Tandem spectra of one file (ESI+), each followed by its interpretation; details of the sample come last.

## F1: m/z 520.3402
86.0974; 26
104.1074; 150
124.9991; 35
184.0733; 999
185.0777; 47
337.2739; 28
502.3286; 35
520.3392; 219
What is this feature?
Main product ions: 184.0733 C5H15NO4P+, 104.1074 C5H14NO+. LPC 18:2, C26H50NO7P, [M+H]+; lysophosphatidylcholine by its class-specific fragments. The chain is known only by its carbons and double bonds. Eluted at 407 s.

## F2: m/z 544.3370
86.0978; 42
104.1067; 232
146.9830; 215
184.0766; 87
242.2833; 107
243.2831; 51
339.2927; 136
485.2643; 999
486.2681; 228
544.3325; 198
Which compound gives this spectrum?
Main product ions: 485.2643 C23H43NaO7P+, 104.1067 C5H14NO+. Likely formula C26H52NO7P ([M+Na]+, ion C26H52NNaO7P+). Eluted at 431 s.

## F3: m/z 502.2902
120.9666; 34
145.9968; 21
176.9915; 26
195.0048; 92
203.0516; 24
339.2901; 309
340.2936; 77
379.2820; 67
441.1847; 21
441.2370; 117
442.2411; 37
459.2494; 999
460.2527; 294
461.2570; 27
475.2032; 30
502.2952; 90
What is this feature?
Peaks explained: 459.2494 C21H41NaO7P+, 339.2901 C21H39O3+. C23H46NO7P, seen as [M+Na]+: LPE 18:1. The chain is known only by its carbons and double bonds. Class: lysophosphatidylethanolamine. Eluted at 427 s.

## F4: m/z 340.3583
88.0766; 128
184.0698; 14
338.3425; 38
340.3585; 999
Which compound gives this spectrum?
Likely formula C22H45NO ([M+H]+, ion C22H46NO+). Eluted at 599 s.
Chance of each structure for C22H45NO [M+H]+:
- N-octadecylbutanamide, CCCCCCCCCCCCCCCCCCNC(=O)CCC 0.11
- 4-octadecylmorpholine, CCCCCCCCCCCCCCCCCCN1CCOCC1 0.06
- 2-methyl-N-octadecylpropanamide, CCCCCCCCCCCCCCCCCCNC(=O)C(C)C 0.03
- other 0.80

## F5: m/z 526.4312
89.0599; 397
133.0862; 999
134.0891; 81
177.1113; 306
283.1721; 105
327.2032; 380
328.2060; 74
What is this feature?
Likely formula C27H56O8 ([M+NH4]+, ion C27H60NO8+). Class: Organooxygen compounds. Eluted at 486 s.
Chance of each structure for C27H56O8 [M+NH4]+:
- CCCCCCCCCCCCCOCCOCCOCCOCCOCCOCCOCCO 0.19
- CCCCCCCCCCCC(C)OCCOCCOCCOCCOCCOCCOCCO (in silico) 0.10
- other 0.71

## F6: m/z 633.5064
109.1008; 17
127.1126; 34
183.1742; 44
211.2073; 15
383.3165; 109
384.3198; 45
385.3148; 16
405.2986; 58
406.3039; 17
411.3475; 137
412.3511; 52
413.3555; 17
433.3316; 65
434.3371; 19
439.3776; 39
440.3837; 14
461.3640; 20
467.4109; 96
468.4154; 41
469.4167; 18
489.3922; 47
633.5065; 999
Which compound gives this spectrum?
Likely formula C37H70O6 ([M+Na]+, ion C37H70NaO6+). Class: Glycerolipids. Eluted at 525 s.

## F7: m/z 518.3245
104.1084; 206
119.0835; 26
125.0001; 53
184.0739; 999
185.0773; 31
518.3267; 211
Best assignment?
Main product ions: 184.0739 C5H15NO4P+, 125.0001 C2H6O4P+. Fragments are those of a lysophosphatidylcholine. Mass fits LPC 18:3, C26H48NO7P, as [M+H]+. Eluted at 390 s.

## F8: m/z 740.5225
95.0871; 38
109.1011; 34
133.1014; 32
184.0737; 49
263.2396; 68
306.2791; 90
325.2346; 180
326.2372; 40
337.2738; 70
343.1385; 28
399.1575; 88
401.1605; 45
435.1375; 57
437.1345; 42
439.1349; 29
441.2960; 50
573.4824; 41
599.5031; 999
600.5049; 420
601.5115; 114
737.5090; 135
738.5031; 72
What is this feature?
Fragment formulas: 599.5031 C39H67O4+, 337.2738 C21H37O3+, 306.2791 C20H36NO+. [M+H]+ of PE 36:4, C41H74NO8P (rule-based lipid annotation). Sum composition; the individual chains are not resolved. Eluted at 462 s.

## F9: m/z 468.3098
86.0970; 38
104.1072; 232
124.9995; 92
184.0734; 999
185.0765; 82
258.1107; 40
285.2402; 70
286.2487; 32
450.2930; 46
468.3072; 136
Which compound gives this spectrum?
Peaks explained: 184.0734 C5H15NO4P+, 124.9995 C2H6O4P+, 104.1072 C5H14NO+. Lipid: LPC 14:0 (C22H46NO7P, [M+H]+). Eluted at 384 s.

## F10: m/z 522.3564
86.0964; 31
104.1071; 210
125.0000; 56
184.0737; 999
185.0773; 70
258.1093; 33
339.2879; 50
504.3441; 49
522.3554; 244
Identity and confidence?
Assigned ions: 184.0737 C5H15NO4P+, 104.1071 C5H14NO+. lysophosphatidylcholine; LPC 18:1; C26H52NO7P; [M+H]+. Eluted at 430 s.

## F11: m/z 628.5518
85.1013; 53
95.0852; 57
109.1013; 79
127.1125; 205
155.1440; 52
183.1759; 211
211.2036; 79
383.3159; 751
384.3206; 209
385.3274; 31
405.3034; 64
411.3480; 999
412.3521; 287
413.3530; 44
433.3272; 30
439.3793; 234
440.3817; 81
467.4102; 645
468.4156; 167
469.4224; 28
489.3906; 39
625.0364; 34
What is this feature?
Peaks explained: 467.4102 C29H55O4+, 439.3793 C27H51O4+, 411.3480 C25H47O4+, 383.3159 C23H43O4+. Lipid: TG 34:0 (C37H70O6, [M+NH4]+). Eluted at 493 s.

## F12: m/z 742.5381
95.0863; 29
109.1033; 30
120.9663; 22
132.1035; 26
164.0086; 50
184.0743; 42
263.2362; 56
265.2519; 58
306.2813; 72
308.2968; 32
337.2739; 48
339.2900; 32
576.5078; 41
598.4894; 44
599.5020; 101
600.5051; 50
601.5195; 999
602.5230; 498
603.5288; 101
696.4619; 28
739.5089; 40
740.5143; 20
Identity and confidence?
Fragment formulas: 601.5195 C39H69O4+, 599.5020 C39H67O4+, 337.2739 C21H37O3+, 265.2519 C18H33O+, 263.2362 C18H31O+. Lipid: PE 36:3 (C41H76NO8P, [M+H]+). Sum composition; the individual chains are not resolved. Eluted at 550 s.

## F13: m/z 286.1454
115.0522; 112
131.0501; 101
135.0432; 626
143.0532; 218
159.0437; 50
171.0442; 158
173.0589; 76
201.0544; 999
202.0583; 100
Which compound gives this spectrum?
Main product ions: 201.0544 C12H9O3+, 171.0442 C11H7O2+, 159.0437 C10H7O2+. [M+H]+, C17H19NO3, C1CCCCN1C(=O)C=CC=Cc1ccc2c(c1)OCO2, Piperine [level 2] A positional isomer or stereoisomer could give the same spectrum. Compound class: Alkaloids and derivatives. Eluted at 596 s.

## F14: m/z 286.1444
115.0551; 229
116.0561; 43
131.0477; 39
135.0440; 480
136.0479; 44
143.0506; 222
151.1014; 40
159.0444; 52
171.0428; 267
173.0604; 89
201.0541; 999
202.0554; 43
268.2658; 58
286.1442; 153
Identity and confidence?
Main product ions: 201.0541 C12H9O3+, 135.0440 C8H7O2+. Putatively Piperine (C17H19NO3, [M+H]+): O=C(C=CC=Cc1ccc2c(c1)OCO2)N1CCCCC1 Regioisomers cannot be ruled out by MS2. Belongs to Alkaloids and derivatives. Eluted at 365 s.

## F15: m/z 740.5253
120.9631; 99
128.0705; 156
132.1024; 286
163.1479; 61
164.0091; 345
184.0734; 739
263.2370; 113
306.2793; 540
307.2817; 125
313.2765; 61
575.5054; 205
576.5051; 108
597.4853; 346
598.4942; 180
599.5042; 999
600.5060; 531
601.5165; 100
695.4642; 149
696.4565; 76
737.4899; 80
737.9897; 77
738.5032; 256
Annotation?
Fragments: 599.5042 C39H67O4+, 184.0734 C5H15NO4P+. Composition C41H75NO8P+; not identified further. Class: Glycerophospholipids. Eluted at 541 s.

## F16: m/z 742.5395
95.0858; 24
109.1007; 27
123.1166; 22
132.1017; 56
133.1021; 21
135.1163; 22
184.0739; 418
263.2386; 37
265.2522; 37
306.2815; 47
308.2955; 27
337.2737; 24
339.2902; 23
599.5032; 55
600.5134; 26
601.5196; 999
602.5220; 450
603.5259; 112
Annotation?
Fragment formulas: 601.5196 C39H69O4+, 184.0739 C5H15NO4P+, 132.1017 C6H14NO2+. Composition C41H77NO8P+; not identified further. Class: Glycerophospholipids. Eluted at 588 s.

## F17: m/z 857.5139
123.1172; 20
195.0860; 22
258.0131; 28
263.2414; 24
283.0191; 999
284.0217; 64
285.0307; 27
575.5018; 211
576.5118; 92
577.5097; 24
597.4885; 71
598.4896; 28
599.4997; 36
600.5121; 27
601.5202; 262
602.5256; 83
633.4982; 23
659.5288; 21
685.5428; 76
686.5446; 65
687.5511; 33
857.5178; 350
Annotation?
Likely formula C43H79O13P ([M+Na]+, ion C43H79NaO13P+). Class: Glycerophospholipids. Eluted at 622 s.

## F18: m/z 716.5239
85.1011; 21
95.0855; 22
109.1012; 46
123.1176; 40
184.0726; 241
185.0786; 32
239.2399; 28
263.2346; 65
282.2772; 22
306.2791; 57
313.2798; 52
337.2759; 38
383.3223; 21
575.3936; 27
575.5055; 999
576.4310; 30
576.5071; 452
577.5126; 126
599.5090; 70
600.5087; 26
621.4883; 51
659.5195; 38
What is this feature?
Assigned ions: 621.4883 C34H70O7P+, 575.5055 C37H67O4+, 306.2791 C20H36NO+, 184.0726 C5H15NO4P+, 123.1176 C9H15+, 109.1012 C8H13+. Composition C39H75NO8P+; not identified further. Class: Glycerophospholipids. Eluted at 611 s.

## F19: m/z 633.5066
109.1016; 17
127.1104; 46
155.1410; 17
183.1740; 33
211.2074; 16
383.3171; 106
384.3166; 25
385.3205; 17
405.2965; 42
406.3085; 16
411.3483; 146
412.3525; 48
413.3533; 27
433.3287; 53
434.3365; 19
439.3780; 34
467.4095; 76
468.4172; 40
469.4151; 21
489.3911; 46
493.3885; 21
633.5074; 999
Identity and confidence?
Fragments: 411.3483 C25H47O4+, 383.3171 C23H43O4+. Likely formula C37H70O6 ([M+Na]+, ion C37H70NaO6+). Class: Glycerolipids. Eluted at 492 s.

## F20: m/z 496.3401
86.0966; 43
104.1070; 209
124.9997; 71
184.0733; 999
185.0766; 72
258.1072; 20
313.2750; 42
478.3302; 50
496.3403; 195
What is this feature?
Fragments: 478.3302 C24H49NO6P+, 313.2750 C19H37O3+, 184.0733 C5H15NO4P+, 124.9997 C2H6O4P+, 104.1070 C5H14NO+, 86.0966 C5H12N+. lysophosphatidylcholine; LPC 16:0; C24H50NO7P; [M+H]+. Eluted at 420 s.

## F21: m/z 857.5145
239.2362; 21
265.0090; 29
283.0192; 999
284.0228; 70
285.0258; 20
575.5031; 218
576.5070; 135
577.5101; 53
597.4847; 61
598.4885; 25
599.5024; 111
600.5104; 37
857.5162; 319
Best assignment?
Likely formula C43H79O13P ([M+Na]+, ion C43H79NaO13P+). Class: Glycerophospholipids. Eluted at 530 s.

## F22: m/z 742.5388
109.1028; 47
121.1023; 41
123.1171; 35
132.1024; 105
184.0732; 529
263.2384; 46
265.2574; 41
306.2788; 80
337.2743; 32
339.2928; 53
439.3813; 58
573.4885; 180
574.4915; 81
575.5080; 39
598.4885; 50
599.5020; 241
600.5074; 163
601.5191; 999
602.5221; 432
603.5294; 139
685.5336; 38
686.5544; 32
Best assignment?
Composition C41H77NO8P+; not identified further. Eluted at 618 s.

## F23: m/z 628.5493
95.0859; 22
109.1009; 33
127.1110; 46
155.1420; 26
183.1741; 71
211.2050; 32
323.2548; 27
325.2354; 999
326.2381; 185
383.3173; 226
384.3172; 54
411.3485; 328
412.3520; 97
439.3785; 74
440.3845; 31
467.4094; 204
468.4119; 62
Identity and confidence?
Fragments: 467.4094 C29H55O4+, 439.3785 C27H51O4+, 411.3485 C25H47O4+, 383.3173 C23H43O4+. triacylglycerol; TG 34:0; C37H70O6; [M+NH4]+. Sum composition; the individual chains are not resolved. Eluted at 463 s.

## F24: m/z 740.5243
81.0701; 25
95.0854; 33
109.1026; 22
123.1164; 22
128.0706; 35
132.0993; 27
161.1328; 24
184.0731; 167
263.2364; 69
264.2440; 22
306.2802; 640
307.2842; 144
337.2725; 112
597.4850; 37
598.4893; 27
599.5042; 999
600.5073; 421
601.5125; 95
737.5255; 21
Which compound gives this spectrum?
Fragments: 599.5042 C39H67O4+, 306.2802 C20H36NO+, 184.0731 C5H15NO4P+. Composition C41H75NO8P+; not identified further. Class: Glycerophospholipids. Eluted at 506 s.

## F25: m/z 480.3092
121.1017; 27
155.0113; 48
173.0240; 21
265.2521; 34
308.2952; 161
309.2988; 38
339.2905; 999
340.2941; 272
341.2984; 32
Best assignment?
Fragment formulas: 339.2905 C21H39O3+, 308.2952 C20H38NO+, 155.0113 C3H8O5P+. LPE 18:1, C23H46NO7P, [M+H]+; lysophosphatidylethanolamine by its class-specific fragments. Double-bond position and branching are not determined. Eluted at 427 s.

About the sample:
Source given for the study: food metagenome
Acquired on: maXis
This injection: setting: solid material, frozen; extract: ethanol-water (19:1); method: C18 reverse phase UHPLC, ESI positive, Bruker maXis impact HD; material: Butter_stick_salted
Study: GFOP - Food - Beverage - Data set 1
Tags: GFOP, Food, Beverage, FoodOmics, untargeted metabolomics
